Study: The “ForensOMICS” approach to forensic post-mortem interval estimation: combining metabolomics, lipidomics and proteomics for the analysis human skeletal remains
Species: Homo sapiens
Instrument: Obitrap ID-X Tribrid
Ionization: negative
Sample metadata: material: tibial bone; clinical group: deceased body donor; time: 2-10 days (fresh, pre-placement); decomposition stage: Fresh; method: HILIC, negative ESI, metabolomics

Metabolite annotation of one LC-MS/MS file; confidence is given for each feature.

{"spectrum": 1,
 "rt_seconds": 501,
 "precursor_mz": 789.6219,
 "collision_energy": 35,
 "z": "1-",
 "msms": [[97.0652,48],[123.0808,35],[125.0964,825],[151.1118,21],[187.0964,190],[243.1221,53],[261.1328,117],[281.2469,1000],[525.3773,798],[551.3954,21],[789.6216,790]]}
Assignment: Ion formula probably C48H85O8-.
Peaks:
- 97.0652 C6H9O-
- 125.0964 C8H13O-
- 187.0964 C9H15O4-
- 243.1221 C12H19O5-
- 261.1328 C12H21O6-
- 281.2469 C18H33O2-
- 525.3773 C30H53O7-
- 789.6216 precursor

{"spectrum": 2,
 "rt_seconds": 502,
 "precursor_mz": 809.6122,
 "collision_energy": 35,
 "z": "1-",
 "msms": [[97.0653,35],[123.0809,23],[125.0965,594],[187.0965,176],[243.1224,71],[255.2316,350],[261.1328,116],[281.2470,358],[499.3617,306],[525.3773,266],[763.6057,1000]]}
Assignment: The ion is C47H85O10-. Class: Glycerolipids. (p = 1.00).
Peaks:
- 125.0965 C8H13O-
- 187.0965 C9H15O4-
- 243.1224 C12H19O5-
- 255.2316 C16H31O2-
- 261.1328 C12H21O6-
- 281.2470 C18H33O2-
- 499.3617 C28H51O7-
- 525.3773 C30H53O7-
- 763.6057 C46H83O8-

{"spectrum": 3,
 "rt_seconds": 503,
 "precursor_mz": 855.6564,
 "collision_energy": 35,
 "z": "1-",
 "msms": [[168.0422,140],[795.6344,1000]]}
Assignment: Likely formula C47H91N2O6P ([M+HCOO]-, ion C48H92N2O8P-). (p = 0.99).
Peaks:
- 168.0422 C4H11NO4P-
- 795.6344 C46H88N2O6P-

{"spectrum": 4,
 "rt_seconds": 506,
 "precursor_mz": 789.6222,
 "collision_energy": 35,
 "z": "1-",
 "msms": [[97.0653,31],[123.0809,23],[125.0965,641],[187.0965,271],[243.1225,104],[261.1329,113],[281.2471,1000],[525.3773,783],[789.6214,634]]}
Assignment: Ion formula probably C48H85O8-.
Peaks:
- 125.0965 C8H13O-
- 187.0965 C9H15O4-
- 243.1225 C12H19O5-
- 261.1329 C12H21O6-
- 281.2471 C18H33O2-
- 525.3773 C30H53O7-
- 789.6214 precursor

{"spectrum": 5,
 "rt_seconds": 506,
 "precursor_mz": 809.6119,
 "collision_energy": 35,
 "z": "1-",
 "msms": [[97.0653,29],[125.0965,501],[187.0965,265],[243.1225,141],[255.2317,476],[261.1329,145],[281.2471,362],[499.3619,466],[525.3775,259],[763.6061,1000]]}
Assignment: The ion is C47H85O10-. Class: Glycerolipids. (p = 1.00).
Peaks:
- 125.0965 C8H13O-
- 187.0965 C9H15O4-
- 243.1225 C12H19O5-
- 255.2317 C16H31O2-
- 261.1329 C12H21O6-
- 281.2471 C18H33O2-
- 499.3619 C28H51O7-
- 525.3775 C30H53O7-
- 763.6061 C46H83O8-

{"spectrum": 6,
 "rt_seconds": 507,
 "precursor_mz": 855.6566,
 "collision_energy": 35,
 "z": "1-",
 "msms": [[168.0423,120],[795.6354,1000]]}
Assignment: Likely formula C47H91N2O6P ([M+HCOO]-, ion C48H92N2O8P-). Class: Sphingolipids. (p = 0.99).
Peaks:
- 168.0423 C4H11NO4P-
- 795.6354 C46H88N2O6P-

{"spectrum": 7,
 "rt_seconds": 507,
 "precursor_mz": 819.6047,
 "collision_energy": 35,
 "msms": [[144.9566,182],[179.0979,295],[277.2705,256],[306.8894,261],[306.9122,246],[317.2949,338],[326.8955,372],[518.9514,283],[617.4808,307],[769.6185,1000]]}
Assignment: Unknown.

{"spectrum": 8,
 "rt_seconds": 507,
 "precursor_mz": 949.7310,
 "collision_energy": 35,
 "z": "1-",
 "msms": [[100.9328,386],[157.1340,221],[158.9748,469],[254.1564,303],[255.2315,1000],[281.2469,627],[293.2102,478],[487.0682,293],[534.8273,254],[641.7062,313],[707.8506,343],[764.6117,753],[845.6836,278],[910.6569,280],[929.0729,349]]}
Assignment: Unassigned.

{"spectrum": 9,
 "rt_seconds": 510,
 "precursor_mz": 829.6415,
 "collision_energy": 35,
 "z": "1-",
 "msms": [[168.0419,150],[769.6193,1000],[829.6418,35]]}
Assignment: sphingomyelin; SM 40:2;O2; C45H89N2O6P; [M+HCOO]-.
Peaks:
- 168.0419 C4H11NO4P-
- 769.6193 C44H86N2O6P-
- 829.6418 precursor

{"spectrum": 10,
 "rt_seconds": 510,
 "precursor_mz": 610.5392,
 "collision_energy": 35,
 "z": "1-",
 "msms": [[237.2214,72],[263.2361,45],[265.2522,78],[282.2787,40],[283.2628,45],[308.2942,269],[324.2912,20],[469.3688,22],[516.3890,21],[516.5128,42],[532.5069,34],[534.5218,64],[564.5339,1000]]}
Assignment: The ion is C37H72NO5-. (p = 1.00).
Peaks:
- 237.2214 C16H29O-
- 263.2361 C18H31O-
- 265.2522 C18H33O-
- 283.2628 C18H35O2-
- 308.2942 C20H38NO-
- 516.5128 C35H66NO-
- 534.5218 C35H68NO2-
- 564.5339 C36H70NO3-

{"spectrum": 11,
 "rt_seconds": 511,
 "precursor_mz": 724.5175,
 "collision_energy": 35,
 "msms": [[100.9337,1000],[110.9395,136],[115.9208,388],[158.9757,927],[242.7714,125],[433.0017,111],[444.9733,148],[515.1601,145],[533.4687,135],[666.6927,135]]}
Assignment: Not annotated.

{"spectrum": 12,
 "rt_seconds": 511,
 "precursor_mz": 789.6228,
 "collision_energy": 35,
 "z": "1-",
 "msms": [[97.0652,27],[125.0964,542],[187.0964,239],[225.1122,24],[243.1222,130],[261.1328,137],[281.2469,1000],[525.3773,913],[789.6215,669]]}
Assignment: Ion formula probably C48H85O8-.
Peaks:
- 125.0964 C8H13O-
- 187.0964 C9H15O4-
- 243.1222 C12H19O5-
- 261.1328 C12H21O6-
- 281.2469 C18H33O2-
- 525.3773 C30H53O7-
- 789.6215 precursor

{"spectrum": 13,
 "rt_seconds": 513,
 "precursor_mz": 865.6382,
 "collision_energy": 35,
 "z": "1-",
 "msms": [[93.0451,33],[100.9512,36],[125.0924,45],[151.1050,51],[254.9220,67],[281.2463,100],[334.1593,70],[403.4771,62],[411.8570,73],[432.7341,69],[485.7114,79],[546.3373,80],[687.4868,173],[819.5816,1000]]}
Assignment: The ion is C47H91N2NaO8P-. Another ion of the same compound would help confirm this. (p = 0.96).
Peaks:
- 819.5816 C46H85NaO8P-

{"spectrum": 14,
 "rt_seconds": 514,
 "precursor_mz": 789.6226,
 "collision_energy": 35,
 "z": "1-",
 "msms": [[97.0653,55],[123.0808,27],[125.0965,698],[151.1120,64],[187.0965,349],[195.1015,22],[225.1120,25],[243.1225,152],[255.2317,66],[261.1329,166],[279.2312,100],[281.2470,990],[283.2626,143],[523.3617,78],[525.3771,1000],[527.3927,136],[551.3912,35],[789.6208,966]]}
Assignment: Ion formula probably C48H85O8-.
Peaks:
- 97.0653 C6H9O-
- 125.0965 C8H13O-
- 151.1120 C10H15O-
- 187.0965 C9H15O4-
- 243.1225 C12H19O5-
- 255.2317 C16H31O2-
- 261.1329 C12H21O6-
- 279.2312 C18H31O2-
- 281.2470 C18H33O2-
- 283.2626 C18H35O2-
- 523.3617 C30H51O7-
- 525.3771 C30H53O7-
- 527.3927 C30H55O7-
- 789.6208 precursor

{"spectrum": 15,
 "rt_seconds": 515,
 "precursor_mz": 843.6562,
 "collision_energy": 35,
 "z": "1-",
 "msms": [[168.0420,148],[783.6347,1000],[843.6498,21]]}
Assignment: Lipid SM 41:2;O2 (C46H91N2O6P, [M+HCOO]-); chains and positions are not fixed. (p = 0.98).
Peaks:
- 168.0420 C4H11NO4P-
- 783.6347 C45H88N2O6P-
- 843.6498 precursor

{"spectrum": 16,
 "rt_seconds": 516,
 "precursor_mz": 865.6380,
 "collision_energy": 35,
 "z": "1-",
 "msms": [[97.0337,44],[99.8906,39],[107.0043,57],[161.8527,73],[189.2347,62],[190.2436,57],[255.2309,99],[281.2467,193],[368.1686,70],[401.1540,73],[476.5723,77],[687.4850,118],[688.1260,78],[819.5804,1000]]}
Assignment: The ion is C47H91N2NaO8P-. Another ion of the same compound would help confirm this. (p = 0.96).
Peaks:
- 255.2309 C16H31O2-
- 819.5804 C46H85NaO8P-

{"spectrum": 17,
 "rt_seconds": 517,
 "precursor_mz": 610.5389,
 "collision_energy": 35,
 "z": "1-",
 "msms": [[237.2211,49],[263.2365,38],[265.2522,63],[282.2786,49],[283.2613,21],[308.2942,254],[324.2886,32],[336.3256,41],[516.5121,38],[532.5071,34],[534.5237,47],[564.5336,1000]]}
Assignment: The ion is C37H72NO5-. (p = 1.00).
Peaks:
- 237.2211 C16H29O-
- 265.2522 C18H33O-
- 282.2786 C18H36NO-
- 308.2942 C20H38NO-
- 336.3256 C22H42NO-
- 534.5237 C35H68NO2-
- 564.5336 C36H70NO3-

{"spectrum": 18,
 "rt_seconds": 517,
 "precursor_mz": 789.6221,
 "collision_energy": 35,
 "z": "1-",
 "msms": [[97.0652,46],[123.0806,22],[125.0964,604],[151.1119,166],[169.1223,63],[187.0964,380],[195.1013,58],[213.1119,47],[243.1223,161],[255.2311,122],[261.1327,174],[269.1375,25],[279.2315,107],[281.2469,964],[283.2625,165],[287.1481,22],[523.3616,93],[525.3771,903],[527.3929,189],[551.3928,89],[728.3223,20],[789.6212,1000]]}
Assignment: Ion formula probably C48H85O8-.
Peaks:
- 97.0652 C6H9O-
- 125.0964 C8H13O-
- 151.1119 C10H15O-
- 169.1223 C10H17O2-
- 187.0964 C9H15O4-
- 195.1013 C11H15O3-
- 213.1119 C11H17O4-
- 243.1223 C12H19O5-
- 255.2311 C16H31O2-
- 261.1327 C12H21O6-
- 279.2315 C18H31O2-
- 281.2469 C18H33O2-
- 283.2625 C18H35O2-
- 523.3616 C30H51O7-
- 525.3771 C30H53O7-
- 527.3929 C30H55O7-
- 551.3928 C32H55O7-
- 789.6212 precursor

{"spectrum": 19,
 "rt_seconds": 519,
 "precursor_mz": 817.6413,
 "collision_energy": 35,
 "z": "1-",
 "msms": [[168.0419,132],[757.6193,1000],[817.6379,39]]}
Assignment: Lipid SM 39:1;O2 (C44H89N2O6P, [M+HCOO]-); chains and positions are not fixed. (p = 0.99).
Peaks:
- 168.0419 C4H11NO4P-
- 757.6193 C43H86N2O6P-
- 817.6379 precursor

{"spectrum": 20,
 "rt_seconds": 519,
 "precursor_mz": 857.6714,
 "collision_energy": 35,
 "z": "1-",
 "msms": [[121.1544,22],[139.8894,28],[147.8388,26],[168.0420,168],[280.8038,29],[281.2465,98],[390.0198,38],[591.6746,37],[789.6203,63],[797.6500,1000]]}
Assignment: sphingomyelin; SM 42:2;O2; C47H93N2O6P; [M+HCOO]-. Only the total of carbons and double bonds is known.
Peaks:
- 168.0420 C4H11NO4P-
- 281.2465 C18H33O2-
- 797.6500 C46H90N2O6P-

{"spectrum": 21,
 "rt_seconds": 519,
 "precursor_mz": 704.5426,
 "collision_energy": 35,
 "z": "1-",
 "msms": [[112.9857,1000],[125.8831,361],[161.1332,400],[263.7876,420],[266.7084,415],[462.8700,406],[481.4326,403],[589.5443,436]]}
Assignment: The ion is C40H75NNaO7-. Another ion of the same compound would help confirm this. (p = 0.93).
Peaks:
- 112.9857 C2H2NaO4-
- 161.1332 C12H17-
- 481.4326 C32H58NaO-
- 589.5443 C35H73O6-

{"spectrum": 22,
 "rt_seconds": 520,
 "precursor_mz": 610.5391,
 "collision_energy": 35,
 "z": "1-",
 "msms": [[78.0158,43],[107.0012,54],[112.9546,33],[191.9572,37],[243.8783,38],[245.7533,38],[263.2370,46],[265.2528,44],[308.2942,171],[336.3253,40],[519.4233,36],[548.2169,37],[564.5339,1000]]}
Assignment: The ion is C37H72NO5-. Class: Sphingolipids. (p = 1.00).
Peaks:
- 263.2370 C18H31O-
- 265.2528 C18H33O-
- 308.2942 C20H38NO-
- 564.5339 C36H70NO3-

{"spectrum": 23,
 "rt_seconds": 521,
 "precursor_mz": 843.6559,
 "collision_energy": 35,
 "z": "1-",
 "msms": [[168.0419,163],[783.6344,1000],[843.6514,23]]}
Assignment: [M+HCOO]- of SM 41:2;O2, C46H91N2O6P (rule-based lipid annotation).
Peaks:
- 168.0419 C4H11NO4P-
- 783.6344 C45H88N2O6P-
- 843.6514 precursor

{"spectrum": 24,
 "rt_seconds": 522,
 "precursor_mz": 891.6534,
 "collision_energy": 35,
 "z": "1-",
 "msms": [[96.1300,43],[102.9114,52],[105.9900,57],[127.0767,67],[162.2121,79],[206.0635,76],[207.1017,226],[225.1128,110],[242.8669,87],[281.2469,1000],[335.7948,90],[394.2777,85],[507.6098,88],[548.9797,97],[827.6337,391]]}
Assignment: No annotation.

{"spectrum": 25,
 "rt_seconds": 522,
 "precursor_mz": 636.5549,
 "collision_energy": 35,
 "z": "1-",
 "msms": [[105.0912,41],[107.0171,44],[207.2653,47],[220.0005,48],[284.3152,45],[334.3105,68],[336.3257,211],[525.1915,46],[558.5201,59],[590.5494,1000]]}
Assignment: The ion is C39H74NO5-. Class: Fatty Acyls. (p = 1.00).
Peaks:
- 105.0912 C5H13O2-
- 334.3105 C22H40NO-
- 336.3257 C22H42NO-
- 558.5201 C37H68NO2-
- 590.5494 C38H72NO3-
